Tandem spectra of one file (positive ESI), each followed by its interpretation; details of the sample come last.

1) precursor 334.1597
60.0448(138) C2H6NO+ / 72.0810(178) C4H10N+ / 74.0602(134) C3H8NO+ / 86.0965(763) C5H12N+ / 87.0553(117) C3H7N2O+ / 101.0710(108) C4H9N2O+ / 143.1180(84) C7H15N2O+ (C6H9NO6 lost) / 164.1070(120) C10H14NO+ (C3H10N2O6 lost) / 166.0531(117) / 171.0764(80) C7H11N2O3+ (C6H13NO4 lost) / 173.1286(1000) C8H17N2O2+ (C5H7NO5 lost) / 174.1324(99) / 187.1443(625) C9H19N2O2+ (C4H5NO5 lost) / 189.0870(168) C7H13N2O4+ (C6H11NO3 lost) / 201.1235(269) C9H17N2O3+ (C4H7NO4 lost) / 215.1390(130) C10H19N2O3+ (C3H5NO4 lost) / 217.0818(155) C8H13N2O5+ (C5H11NO2 lost) / 281.1489(286)
Interpretation: Ion C13H24N3O7+, likely [M+H]+ of C13H23N3O7; structure open. (p = 0.99). RT 0.5 min.

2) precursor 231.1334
56.0500(288) C3H6N+ (C7H13NO4 lost) / 70.0654(298) C4H8N+ (C6H11NO4 lost) / 72.0810(822) C4H10N+ (C6H9NO4 lost) / 74.0603(212) C3H8NO+ (C7H11NO3 lost) / 84.0445(176) C4H6NO+ (C6H13NO3 lost) / 84.0809(557) C5H10N+ (C5H9NO4 lost) / 85.0397(436) C3H5N2O+ (C7H14O3 lost) / 86.0965(1000) C5H12N+ (C5H7NO4 lost) / 102.0550(747) C4H8NO2+ (C6H11NO2 lost) / 116.0708(244) C5H10NO2+ (C5H9NO2 lost) / 126.0915(425) C7H12NO+ (C3H7NO3 lost) / 129.1023(302) C6H13N2O+ (C4H6O3 lost) / 130.0865(229) C6H12NO2+ (C4H7NO2 lost) / 134.0814(250) C5H12NO3+ (C5H7NO lost) / 142.0865(236) C7H12NO2+ (C3H7NO2 lost) / 153.0912(203) C9H13O2+ (CH6N2O2 lost) / 186.1126(609) C9H16NO3+ (CH3NO lost) / 231.1337(238) C10H19N2O4+ (precursor)
Interpretation: Ion C10H19N2O4+, likely [M+H]+ of C10H18N2O4; structure open. Likely class: Carboxylic acids and derivatives. (p = 0.96). RT 0.5 min.

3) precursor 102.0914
55.0547(89) C4H7+ (CH5NO lost) / 56.0500(113) C3H6N+ (C2H6O lost) / 56.9652(336) / 57.0339(81) C3H5O+ (C2H7N lost) / 57.0703(556) C4H9+ (CH3NO lost) / 58.0656(60) C3H8N+ (C2H4O lost) / 59.0613(81) / 60.0448(342) C2H6NO+ (C3H6 lost) / 61.0400(49) / 74.0603(221) C3H8NO+ (C2H4 lost) / 79.0180(153) / 84.0446(63) / 84.9598(54) / 85.0285(181) / 85.0649(109) C5H9O+ (NH3 lost) / 88.0232(106) / 97.0077(78) / 102.0914(1000) C5H12NO+ (precursor)
Interpretation: Composition C5H12NO+; not identified further. (p = 1.00). RT 1.0 min.

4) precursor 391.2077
57.0703(116) C4H9+ / 71.0858(166) C5H11+ / 72.0810(160) C4H10N+ / 86.0965(358) C5H12N+ / 116.0707(177) C5H10NO2+ / 147.0766(125) C5H11N2O3+ / 149.0235(1000) C8H5O3+ / 150.0934(133) / 164.1071(181) C10H14NO+ / 167.0339(107) C8H7O4+ / 188.0708(391) C11H10NO2+ / 205.0975(120) C11H13N2O2+ (C6H18O6 lost) / 212.1282(106) C11H18NO3+ (C6H13NO5 lost) / 230.1386(448) C11H20NO4+ (C6H11NO4 lost) / 307.1643(419) C16H23N2O4+ (CH8O4 lost) / 309.1800(562) C16H25N2O4+ (CH6O4 lost) / 355.1863(406) C17H27N2O6+ (2 H2O lost) / 357.2018(178)
Interpretation: Ion C17H31N2O8+, likely [M+H]+ of C17H30N2O8; structure open. Likely class: Carboxylic acids and derivatives. (p = 0.93). RT 1.1 min.

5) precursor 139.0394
55.0183(69) C3H3O+ (C4H4O2 lost) / 56.9652(64) / 65.0388(57) C5H5+ (C2H2O3 lost) / 67.0545(308) C5H7+ (C2O3 lost) / 69.0338(48) C4H5O+ (C3H2O2 lost) / 74.0966(60) / 80.9452(65) / 93.0699(61) / 94.0650(58) / 95.0491(312) C6H7O+ (CO2 lost) / 97.0284(1000) C5H5O2+ (C2H2O lost) / 98.0317(72) / 111.9682(46) / 116.9661(725) / 121.0284(81) C7H5O2+ (H2O lost) / 121.0397(67) / 122.0713(48) / 139.0391(143) C7H7O3+ (precursor)
Interpretation: Composition C7H7O3+; not identified further. (p = 0.98). RT 1.5 min.

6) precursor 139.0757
55.0183(1000) C3H3O+ (C5H8O lost) / 55.0547(300) C4H7+ (C4H4O2 lost) / 67.0545(185) C5H7+ (C3H4O2 lost) / 70.0654(78) / 74.0967(70) / 79.0543(75) C6H7+ (C2H4O2 lost) / 80.9451(84) / 83.0856(436) C6H11+ (C2O2 lost) / 93.0699(276) C7H9+ (CH2O2 lost) / 94.0650(89) / 95.0491(209) C6H7O+ (C2H4O lost) / 95.0854(106) C7H11+ (CO2 lost) / 97.0284(261) C5H5O2+ (C3H6 lost) / 97.0648(74) C6H9O+ (C2H2O lost) / 111.0805(384) C7H11O+ (CO lost) / 116.9660(752) / 121.0410(70) / 139.0770(108) C8H11O2+ (precursor)
Interpretation: Composition C8H11O2+; not identified further. (p = 0.96). RT 1.7 min.

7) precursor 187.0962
55.0547(62) C4H7+ (C5H8O4 lost) / 67.0545(106) C5H7+ (C4H8O4 lost) / 70.0653(81) / 72.0810(184) / 84.0808(104) / 85.0648(659) C5H9O+ (C4H6O3 lost) / 86.0964(127) / 88.0215(78) / 95.0854(1000) C7H11+ (C2H4O4 lost) / 96.0888(84) / 99.0440(201) C5H7O2+ (C4H8O2 lost) / 113.0597(871) C6H9O2+ (C3H6O2 lost) / 114.0630(79) / 123.0804(397) C8H11O+ (CH2O2 + H2O lost) / 141.0911(485) C8H13O2+ (CH2O2 lost) / 151.0753(252) C9H11O2+ (2 H2O lost) / 169.0854(64) C9H13O3+ (H2O lost) / 187.0966(135) C9H15O4+ (precursor)
Interpretation: Formula only (level 4): ion C9H15O4+; adduct uncertain. RT 1.8 min.

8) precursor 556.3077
70.0654(786) C4H8N+ / 72.0810(232) C4H10N+ / 86.0964(331) C5H12N+ / 116.0720(62) / 120.0809(59) C8H10N+ / 129.1037(79) / 133.0609(97) C4H9N2O3+ / 136.0759(52) C8H10NO+ / 155.1198(52) / 183.1134(70) C9H15N2O2+ / 200.1397(542) C9H18N3O2+ / 201.1455(58) / 213.0871(135) / 228.1341(378) C10H18N3O3+ / 230.0925(52) C12H12N3O2+ / 230.1133(1000) / 231.1167(119) / 327.2018(140)
Interpretation: Ion C24H42N7O8+, likely [M+H]+ of C24H41N7O8; structure open. (p = 0.96). RT 1.9 min.
Chance of each structure for C24H41N7O8 [M+H]+: CCC(C)C(NC(=O)C(N)CC(N)=O)C(=O)NC(C(=O)N1CCCC1C(=O)NC(CC(N)=O)C(=O)O)C(C)C (in silico) (12%); CC(C)CC(NC(=O)C(N)CC(N)=O)C(=O)NC(C(=O)N1CCCC1C(=O)NC(CC(N)=O)C(=O)O)C(C)C (in silico) (3%); something else (85%)

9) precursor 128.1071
55.0547(75) C4H7+ (C3H7NO lost) / 60.0448(37) / 69.0337(29) / 69.0701(209) C5H9+ (C2H5NO lost) / 72.0809(32) / 81.0700(37) / 82.0652(224) C5H8N+ (C2H6O lost) / 83.0492(48) C5H7O+ (C2H7N lost) / 83.0857(54) C6H11+ (CH3NO lost) / 84.0444(222) C4H6NO+ (C3H8 lost) / 84.0808(298) C5H10N+ (C2H4O lost) / 86.0599(29) / 86.0965(1000) C5H12N+ (C2H2O lost) / 87.0997(73) / 97.0075(35) / 100.0755(37) / 110.0602(37) / 128.1070(107) C7H14NO+ (precursor)
Interpretation: Composition C7H14NO+; not identified further. (p = 1.00). RT 2.0 min.
Chance of each structure: 1-acetylpiperidine, CC(=O)N1CCCCC1 as [M+H]+ (18%); 3-Amino-5-methylhexanoic acid, CC(C)CC(N)CC(=O)O as [M+H-H2O]+ (4%); something else (78%)

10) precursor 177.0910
58.0655(182) / 79.0544(104) C6H7+ (C5H6O2 lost) / 88.0216(89) / 91.0542(256) C7H7+ (C4H6O2 lost) / 93.0698(167) C7H9+ (C4H4O2 lost) / 95.0491(78) C6H7O+ (C5H6O lost) / 105.0699(128) C8H9+ (C3H4O2 lost) / 107.0855(82) C8H11+ (C3H2O2 lost) / 117.0699(317) C9H9+ (C2H4O2 lost) / 119.0492(483) C8H7O+ (C3H6O lost) / 121.1015(79) C9H13+ (C2O2 lost) / 131.0857(433) C10H11+ (CH2O2 lost) / 133.0651(157) C9H9O+ (C2H4O lost) / 147.0443(79) C9H7O2+ (C2H6 lost) / 149.0961(1000) C10H13O+ (CO lost) / 150.0995(116) / 159.0804(290) C11H11O+ (H2O lost) / 177.0910(680) C11H13O2+ (precursor)
Interpretation: Composition C11H13O2+; not identified further. (p = 1.00). RT 2.2 min.

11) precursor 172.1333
56.0499(385) C3H6N+ (C6H12O2 lost) / 67.0545(238) C5H7+ (C4H11NO2 lost) / 69.0702(258) C5H9+ (C4H9NO2 lost) / 72.0446(214) C3H6NO+ (C6H12O lost) / 86.0964(706) C5H12N+ (C4H6O2 lost) / 89.0709(268) / 91.0543(107) C7H7+ (C2H11NO2 lost) / 95.0855(145) C7H11+ (C2H7NO2 lost) / 109.1012(560) C8H13+ (CH5NO2 lost) / 119.0855(135) C9H11+ (2 H2O + NH3 lost) / 128.1073(140) C7H14NO+ (C2H4O lost) / 137.0962(130) C9H13O+ (H2O + NH3 lost) / 143.1179(126) / 148.9771(125) / 150.0141(158) / 154.1226(1000) C9H16NO+ (H2O lost) / 155.1265(112) / 172.1332(293) C9H18NO2+ (precursor)
Interpretation: Composition C9H18NO2+; not identified further. (p = 1.00). RT 2.3 min.

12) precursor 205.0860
56.9652(144) / 84.0808(203) / 105.0697(71) C8H9+ (C4H4O3 lost) / 120.0808(301) / 129.0700(243) C10H9+ (C2H4O3 lost) / 131.0856(184) C10H11+ (C2H2O3 lost) / 141.0700(218) C11H9+ (CH2O2 + H2O lost) / 147.0804(99) C10H11O+ (C2H2O2 lost) / 157.0647(347) C11H9O+ (CH4O2 lost) / 159.0804(256) C11H11O+ (CH2O2 lost) / 160.0520(76) / 161.0595(99) C10H9O2+ (C2H4O lost) / 169.0648(172) C12H9O+ (2 H2O lost) / 175.0754(1000) C11H11O2+ (CH2O lost) / 176.0788(141) / 177.0910(101) C11H13O2+ (CO lost) / 187.0755(390) C12H11O2+ (H2O lost) / 205.0860(686)
Interpretation: The ion is best explained as C12H13O3+. RT 2.4 min.

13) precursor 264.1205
59.0496(126) C3H7O+ / 70.0654(65) C4H8N+ (C8H11NaO4 lost) / 72.0811(64) C4H10N+ (C8H9NaO4 lost) / 86.0965(78) C5H12N+ (C7H7NaO4 lost) / 111.0441(52) C6H7O2+ (C6H12NNaO2 lost) / 116.0708(38) C5H10NO2+ (C7H9NaO2 lost) / 119.0856(38) C9H11+ (C3H8NNaO4 lost) / 120.0810(96) C8H10N+ (C4H9NaO4 lost) / 131.0705(58) C6H11O3+ (C6H8NNaO lost) / 159.1169(34) / 175.0753(39) C11H11O2+ (CH8NNaO2 lost) / 182.0496(69) / 190.1225(42) C12H16NO+ (H3NaO3 lost) / 193.0887(58) / 207.1021(80) C12H15O3+ (H4NNaO lost) / 207.1198(48) / 247.1527(36) / 264.1203(1000) C12H19NNaO4+ (precursor)
Interpretation: Composition C12H19NNaO4+; not identified further. Likely class: Carboxylic acids and derivatives. This ion alone may not settle the call. (p = 0.98). RT 2.5 min.

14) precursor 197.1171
55.0183(78) / 67.0545(217) C5H7+ (C6H10O3 lost) / 79.0543(70) C6H7+ (C5H10O3 lost) / 81.0700(180) / 91.0542(401) C7H7+ (C4H10O3 lost) / 93.0699(136) C7H9+ (C4H8O3 lost) / 95.0492(72) C6H7O+ (C5H10O2 lost) / 105.0699(257) C8H9+ (C3H8O3 lost) / 107.0856(210) C8H11+ (C3H6O3 lost) / 109.1012(368) C8H13+ (C3H4O3 lost) / 119.0857(97) C9H11+ (C2H6O3 lost) / 123.1171(70) C9H15+ (C2H2O3 lost) / 133.1013(1000) C10H13+ (CH2O2 + H2O lost) / 134.1047(147) / 143.0856(108) C11H11+ (3 H2O lost) / 151.1117(330) C10H15O+ (CH2O2 lost) / 161.0960(231) C11H13O+ (2 H2O lost) / 179.1093(65)
Interpretation: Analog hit: Lychnopholic acid | C=C1CCC=C(C(=O)O)CC(O)C2C1CC2(C)C | [M+H]+ | delta -54.0470 | -C4H6. Formula C11H16O3, [M+H]+. The formula is firmer than the structure. RT 2.5 min.

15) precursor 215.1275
67.0545(139) C5H7+ (C6H12O4 lost) / 70.0655(81) / 71.0130(93) C3H3O2+ (C8H16O2 lost) / 81.0699(98) C6H9+ (C5H10O4 lost) / 91.0542(198) C7H7+ (C4H12O4 lost) / 93.0700(81) C7H9+ (C4H10O4 lost) / 105.0700(104) C8H9+ (C3H10O4 lost) / 107.0855(152) C8H11+ (C3H8O4 lost) / 109.1012(280) C8H13+ (C3H6O4 lost) / 133.1013(1000) C10H13+ (CH6O4 lost) / 134.1048(130) / 143.0859(70) C11H11+ (H8O4 lost) / 151.1118(575) C10H15O+ (CH2O2 + H2O lost) / 152.1151(71) / 161.0960(206) C11H13O+ (3 H2O lost) / 179.1068(142) C11H15O2+ (2 H2O lost) / 197.1171(95) C11H17O3+ (H2O lost) / 215.1275(770) C11H19O4+ (precursor)
Interpretation: Composition C11H19O4+; not identified further. (p = 1.00). RT 2.5 min.

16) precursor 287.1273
86.0964(44) / 107.0491(248) C7H7O+ (C10H12O3 lost) / 109.0648(66) C7H9O+ (C10H10O3 lost) / 125.0597(86) C7H9O2+ (C10H10O2 lost) / 133.0650(38) / 137.0598(90) C8H9O2+ (C9H10O2 lost) / 145.0649(56) C10H9O+ (C7H10O3 lost) / 149.0597(41) C9H9O2+ (C8H10O2 lost) / 159.0439(122) C10H7O2+ (C7H12O2 lost) / 163.0752(48) C10H11O2+ (C7H8O2 lost) / 209.0962(95) C15H13O+ (C2H6O3 lost) / 219.0801(42) C16H11O+ (CH8O3 lost) / 236.0826(42) / 237.0903(62) C16H13O2+ (CH6O2 lost) / 251.1062(562) C17H15O2+ (2 H2O lost) / 252.1095(118) / 269.1166(1000) C17H17O3+ (H2O lost) / 270.1199(219)
Interpretation: Ion C17H19O4+, likely [M+H]+ of C17H18O4; structure open. (p = 0.85). RT 2.7 min.

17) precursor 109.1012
55.0547(84) C4H7+ (C4H6 lost) / 65.0388(17) / 67.0545(1000) C5H7+ (C3H6 lost) / 68.0578(63) / 69.0701(32) / 72.9372(11) / 77.9988(18) / 79.0543(41) C6H7+ (C2H6 lost) / 81.0699(287) C6H9+ (C2H4 lost) / 82.0653(12) / 82.0731(20) / 86.0063(21) / 87.0040(394) / 96.0092(51) / 107.0855(40) / 109.1012(804) C8H13+ (precursor)
Interpretation: Composition C8H13+; not identified further. (p = 1.00). RT 2.8 min.

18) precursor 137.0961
56.9653(70) / 67.0545(1000) C5H7+ (C4H6O lost) / 68.0579(76) / 79.0550(72) C6H7+ (C3H6O lost) / 81.0700(351) C6H9+ (C3H4O lost) / 91.0542(294) C7H7+ (C2H6O lost) / 93.0708(88) C7H9+ (C2H4O lost) / 94.0413(60) / 94.0661(54) / 95.0492(71) C6H7O+ (C3H6 lost) / 95.0856(79) C7H11+ (C2H2O lost) / 107.0867(51) C8H11+ (CH2O lost) / 109.0648(65) C7H9O+ (C2H4 lost) / 109.1012(873) C8H13+ (CO lost) / 110.0612(51) / 110.1058(80) / 122.0363(230) / 137.0980(109)
Interpretation: Composition C9H13O+; not identified further. (p = 1.00). RT 2.8 min.

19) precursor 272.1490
81.0700(101) C6H9+ (C7H13NO5 lost) / 86.0965(75) C5H12N+ (C8H10O5 lost) / 93.0698(73) C7H9+ (C6H13NO5 lost) / 95.0855(74) C7H11+ (C6H11NO5 lost) / 107.0856(172) C8H11+ (C5H11NO5 lost) / 109.1013(69) C8H13+ (C5H9NO5 lost) / 123.1169(85) C9H15+ (C4H7NO5 lost) / 133.1014(181) C10H13+ (C3H9NO5 lost) / 145.1012(53) C11H13+ (C2H9NO5 lost) / 151.1118(1000) C10H15O+ (C3H7NO4 lost) / 152.1152(132) / 179.1068(1000) C11H15O2+ (C2H7NO3 lost) / 180.1103(150) / 208.1333(53) C12H18NO2+ (CH2O2 + H2O lost) / 214.1804(77) / 227.1435(87) / 254.1386(178) C13H20NO4+ (H2O lost) / 272.1488(57) C13H22NO5+ (precursor)
Interpretation: Ion C13H22NO5+, likely [M+H]+ of C13H21NO5; structure open. Likely class: Carboxylic acids and derivatives. (p = 0.88). RT 2.9 min.

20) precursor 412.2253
70.0654(177) C4H8N+ / 72.0810(397) C4H10N+ / 86.0965(198) C5H12N+ / 107.0493(66) C7H7O+ / 110.0714(41) C5H8N3+ / 120.0809(1000) C8H10N+ / 121.0843(91) / 122.0965(42) C8H12N+ / 166.0865(80) C9H12NO2+ / 180.1048(64) / 182.1178(258) C10H16NO2+ / 219.1493(565) C13H19N2O+ (C10H11NO3 lost) / 220.1529(95) / 247.1443(160) C14H19N2O2+ (C9H11NO2 lost) / 271.1735(44) / 277.0338(122) / 289.1879(42) / 307.2007(148) C17H27N2O3+ (C6H3NO lost)
Interpretation: Ion C23H30N3O4+, likely [M+H]+ of C23H29N3O4; structure open. (p = 0.93). RT 3.0 min.
Chance of each structure for C23H29N3O4 [M+H]+: Val-Phe-Phe, CC(C)C(N)C(=O)NC(Cc1ccccc1)C(=O)NC(Cc1ccccc1)C(=O)O (8%); Phe-Val-Phe, CC(C)C(NC(=O)C(N)Cc1ccccc1)C(=O)NC(Cc1ccccc1)C(=O)O (4%); something else (88%)

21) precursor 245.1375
67.0546(206) C5H7+ (C7H14O5 lost) / 83.0493(161) C5H7O+ (C7H14O4 lost) / 86.0966(218) / 109.1013(249) C8H13+ (C4H8O5 lost) / 111.0442(743) C6H7O2+ (C6H14O3 lost) / 111.0805(203) C7H11O+ (C5H10O4 lost) / 121.1013(166) C9H13+ (C3H8O5 lost) / 135.1171(208) C10H15+ (C2H6O5 lost) / 145.1014(187) C11H13+ (CH8O5 lost) / 153.1275(347) C10H17O+ (C2H4O4 lost) / 163.1117(773) C11H15O+ (CH6O4 lost) / 173.0964(178) C12H13O+ (H8O4 lost) / 181.1225(977) C11H17O2+ (CH2O2 + H2O lost) / 182.1263(153) / 191.1069(1000) C12H15O2+ (3 H2O lost) / 192.1104(167) / 209.1173(150) C12H17O3+ (2 H2O lost) / 227.1275(666) C12H19O4+ (H2O lost)
Interpretation: Best formula C12H20O5 as [M+H]+; not identified further. RT 3.1 min.

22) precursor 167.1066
57.0340(91) C3H5O+ (C7H10O lost) / 67.0546(190) C5H7+ (C5H8O2 lost) / 79.0544(321) C6H7+ (C4H8O2 lost) / 81.0700(99) C6H9+ (C4H6O2 lost) / 83.0493(198) C5H7O+ (C5H8O lost) / 93.0699(513) C7H9+ (C3H6O2 lost) / 95.0856(113) C7H11+ (C3H4O2 lost) / 105.0701(106) C8H9+ (C2H6O2 lost) / 107.0493(125) C7H7O+ (C3H8O lost) / 107.0856(477) C8H11+ (C2H4O2 lost) / 120.0810(146) / 121.1014(1000) C9H13+ (CH2O2 lost) / 122.1047(127) / 123.0806(185) C8H11O+ (C2H4O lost) / 126.0552(111) / 131.0858(223) C10H11+ (2 H2O lost) / 149.0963(278) C10H13O+ (H2O lost) / 167.1068(346) C10H15O2+ (precursor)
Interpretation: Level 4: C10H15O2+. RT 3.1 min.

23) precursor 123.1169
55.0547(24) / 56.9652(23) / 57.0704(30) / 67.0545(98) C5H7+ (C4H8 lost) / 69.0701(12) / 70.0129(15) / 79.0181(77) / 79.0544(60) C6H7+ (C3H8 lost) / 80.0497(16) / 81.0700(1000) C6H9+ (C3H6 lost) / 82.0733(81) / 83.0606(10) / 88.0232(58) / 95.0492(41) / 95.0855(70) C7H11+ (C2H4 lost) / 96.0443(19) / 123.1169(225) C9H15+ (precursor)
Interpretation: Composition C9H15+; not identified further. (p = 1.00). RT 3.3 min.

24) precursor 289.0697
95.0855(53) / 107.0492(61) C7H7O+ (C8H6O5 lost) / 123.0441(157) C7H7O2+ (C8H6O4 lost) / 135.0444(54) C8H7O2+ (C7H6O4 lost) / 145.0285(81) C9H5O2+ (C6H8O4 lost) / 153.0183(846) C7H5O4+ (C8H8O2 lost) / 154.0217(75) / 161.0598(74) C10H9O2+ (C5H4O4 lost) / 163.0390(1000) C9H7O3+ (C6H6O3 lost) / 164.0423(113) / 165.0909(78) / 166.0862(83) / 171.0289(79) C7H7O5+ (C8H6O lost) / 179.0340(94) C9H7O4+ (C6H6O2 lost) / 187.0396(43) C11H7O3+ (C4H6O3 lost) / 243.1376(68) / 271.0600(43) C15H11O5+ (H2O lost) / 289.0701(995) C15H13O6+ (precursor)
Interpretation: Ion C15H13O6+, likely [M+H]+ of C15H12O6; structure open. Likely class: Linear 1,3-diarylpropanoids. (p = 1.00). RT 3.3 min.
Chance of each structure for C15H12O6 [M+H]+: 2',3,4,4',6'-pentahydroxychalcone, O=C(C=Cc1ccc(O)c(O)c1)c1c(O)cc(O)cc1O (15%); Eriodictyol, O=C1CC(c2ccc(O)c(O)c2)Oc2cc(O)cc(O)c21 (7%); something else (78%)

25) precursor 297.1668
107.0842(87) / 121.1013(186) C9H13+ (C7H12O5 lost) / 126.0917(95) / 131.0857(156) C10H11+ (C6H14O5 lost) / 133.1014(72) C10H13+ (C6H12O5 lost) / 145.1013(156) C11H13+ (C5H12O5 lost) / 157.1012(75) C12H13+ (C4H12O5 lost) / 171.1168(133) C13H15+ (C3H10O5 lost) / 173.1326(70) C13H17+ (C3H8O5 lost) / 195.1172(90) C15H15+ (CH10O5 lost) / 197.1328(194) C15H17+ (CH8O5 lost) / 211.1483(78) / 215.1431(180) C15H19O+ (CH6O4 lost) / 233.1535(1000) C15H21O2+ (CH2O2 + H2O lost) / 234.1569(196) / 251.1638(149) C15H23O3+ (CH2O2 lost) / 251.1824(73) / 253.1948(206)
Interpretation: Ion C16H25O5+, likely [M+H]+ of C16H24O5; structure open. (p = 0.90). RT 3.3 min.

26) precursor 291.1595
97.0648(161) C6H9O+ (C11H14O3 lost) / 147.1170(132) C11H15+ (C6H8O4 lost) / 159.1167(167) C12H15+ (C5H8O4 lost) / 163.0753(162) C10H11O2+ (C7H12O2 lost) / 166.0863(238) / 169.1012(136) C13H13+ (C4H10O4 lost) / 185.1327(171) C14H17+ (C3H6O4 lost) / 199.1485(164) C15H19+ (C2H4O4 lost) / 209.1328(148) C16H17+ (CH6O4 lost) / 217.1587(189) C15H21O+ (C2H2O3 lost) / 227.1430(871) C16H19O+ (CH2O2 + H2O lost) / 228.1463(202) / 229.1586(286) C16H21O+ (CH2O3 lost) / 245.1533(851) C16H21O2+ (CH2O2 lost) / 246.1569(189) / 247.1690(225) C16H23O2+ (CO2 lost) / 273.1485(207) C17H21O3+ (H2O lost) / 291.1590(1000) C17H23O4+ (precursor)
Interpretation: Ion C17H23O4+, likely [M+H]+ of C17H22O4; structure open. (p = 0.71). RT 3.4 min.

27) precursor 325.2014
67.0545(441) C5H7+ / 81.0700(612) C6H9+ / 83.0492(1000) C5H7O+ / 93.0698(587) C7H9+ / 95.0854(830) C7H11+ / 105.0711(419) C8H9+ / 107.0855(536) C8H11+ / 109.1013(440) C8H13+ / 119.0871(450) / 123.0820(540) / 137.0599(453) C8H9O2+ (C10H20O3 lost) / 145.1012(426) C11H13+ (C7H16O5 lost) / 149.0961(395) C10H13O+ (C8H16O4 lost) / 177.0910(411) C11H13O2+ (C7H16O3 lost) / 281.1537(732) / 289.1801(622) C18H25O3+ (2 H2O lost) / 291.1946(557) / 325.1995(457) C18H29O5+ (precursor)
Interpretation: Composition C18H29O5+; not identified further. (p = 1.00). RT 3.5 min.

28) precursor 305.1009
107.0491(1000) C7H7O+ (C9H10O5 lost) / 108.0524(82) / 119.0492(56) C8H7O+ (C8H10O5 lost) / 122.0965(60) / 126.0915(26) / 137.0598(48) C8H9O2+ (C8H8O4 lost) / 141.0547(223) C7H9O3+ (C9H8O3 lost) / 147.0441(54) C9H7O2+ (C7H10O4 lost) / 164.0704(29) / 165.0546(61) C9H9O3+ (C7H8O3 lost) / 167.0338(256) C8H7O4+ (C8H10O2 lost) / 180.1019(81) / 181.0495(210) C9H9O4+ (C7H8O2 lost) / 182.1177(200) / 185.0445(73) C8H9O5+ (C8H8O lost) / 247.1803(38) / 259.0958(52) C15H15O4+ (CH2O2 lost) / 287.0906(87) C16H15O5+ (H2O lost)
Interpretation: Ion C16H17O6+, likely [M+H]+ of C16H16O6; structure open. (p = 0.99). RT 3.6 min.
Chance of each structure for C16H16O6 [M+H]+: COc1cc(O)c(C(=O)C(O)Cc2ccc(O)cc2)c(O)c1 (23%); COc1cc(O)cc(O)c1C(=O)C(O)Cc1ccc(O)cc1 (9%); something else (68%)

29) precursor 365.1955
95.0855(243) C7H11+ / 107.0856(612) C8H11+ / 109.1012(300) C8H13+ / 121.1012(325) C9H13+ / 167.1067(1000) C10H15O2+ (C10H14O4 lost) / 171.1168(249) C13H15+ (C7H14O6 lost) / 255.1742(333) C18H23O+ (C2H6O5 lost) / 257.1894(430) C18H25O+ (C2H4O5 lost) / 267.1740(318) C19H23O+ (CH6O5 lost) / 273.1848(365) C18H25O2+ (C2H4O4 lost) / 283.1687(573) C19H23O2+ (CH6O4 lost) / 285.1842(597) C19H25O2+ (CH4O4 lost) / 301.1793(663) C19H25O3+ (CH2O2 + H2O lost) / 303.1951(561) C19H27O3+ (CH2O3 lost) / 319.1899(423) C19H27O4+ (CH2O2 lost) / 331.1921(431) / 347.1857(329) C20H27O5+ (H2O lost) / 365.1958(416) C20H29O6+ (precursor)
Interpretation: Composition C20H29O6+; not identified further. (p = 1.00). RT 3.7 min.

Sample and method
Source: Mus musculus
Instrument: Q-Exactive
Preparation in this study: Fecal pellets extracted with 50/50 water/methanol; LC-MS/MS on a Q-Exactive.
Time: collection 15
Extract: 50/50 water/methanol
Setting: In chamber
Treatment: intermittent hypoxia (IHH)
Dose: 8 weeks
Medium: high-fat diet
Genotype: LDLR knockout
Material: feces
Cage: 2
Latitude and longitude as deposited: 32.84 N, 117.26 W
Project: Mouse Fecal Metabolites
MassIVE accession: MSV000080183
